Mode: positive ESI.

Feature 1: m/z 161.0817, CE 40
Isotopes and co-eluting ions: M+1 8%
52.0185 6 C3H2N+
54.0341 12 C3H4N+
66.0339 10 C4H4N+ loss of C4H5N3
67.0291 12 C3H3N2+ loss of C5H6N2
68.0497 49 C4H6N+ loss of C4H3N3
79.0289 37 C4H3N2+ loss of C4H6N2
93.0446 74 C5H5N2+ loss of C3H4N2
95.0603 19 C5H7N2+ loss of C3H2N2
96.0444 29
119.0602 12 C7H7N2+ loss of CH2N2
120.0557 100 C6H6N3+ loss of C2H3N
121.0638 27 C6H7N3+•
134.0710 18 C7H8N3+ loss of HCN
161.0821 80 C8H9N4+ precursor
Result: Composition C8H9N4+; not identified further. Retention time: 17.3 min.

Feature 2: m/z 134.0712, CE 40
52.0185 1
67.0419 1
68.0371 4
69.0210 2
83.0240 4
84.0319 13
93.0446 100 C5H5N2+ loss of C2H3N
94.0525 49 C5H6N2+•
95.0603 1
134.0710 33 C7H8N3+ precursor
Result: Composition C7H8N3+; not identified further. May be an in-source fragment of scan 1. Retention time: 17.3 min.

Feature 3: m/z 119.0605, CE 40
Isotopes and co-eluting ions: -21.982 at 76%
52.0186 18 C3H2N+ loss of C4H5N
60.9591 1
66.0339 3
68.0495 11
79.0290 100 C4H3N2+ loss of C3H4
91.0688 1
93.0446 43 C5H5N2+ loss of C2H2
Result: Tentative composition C7H7N2+. Retention time: 17.4 min.

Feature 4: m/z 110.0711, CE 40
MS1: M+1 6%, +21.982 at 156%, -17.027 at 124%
56.0135 2
60.9812 1
66.0339 3 C4H4N+ loss of CH4N2
67.0106 1
67.0292 1 C3H3N2+ loss of C2H5N
69.0446 2 C3H5N2+ loss of C2H3N
83.0606 21 C4H7N2+ loss of HCN
93.0446 5 C5H5N2+ loss of NH3
110.0711 100 C5H8N3+ precursor
Result: Ion C5H8N3+, likely [M+H]+ of C5H7N3; structure open. Retention time: 17.4 min.
Structure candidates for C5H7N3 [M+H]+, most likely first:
- 3,4-diaminopyridine, N=c1cc[nH]cc1N (0.16)
- 5-methylpyrazin-2-amine, Cc1cnc(N)cn1 (0.04)
- 3-methylpyrazin-2-amine, Cc1nccnc1N (0.04)
- something else (0.76)

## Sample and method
Species: Canis lupus familiaris
Mass spectrometer: Thermo Q Exactive Orbitrap
Sample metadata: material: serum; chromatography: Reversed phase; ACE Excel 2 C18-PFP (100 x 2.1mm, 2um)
Data set: Canine Diabetes - Preliminary Evaluation of Testing Methods
Repository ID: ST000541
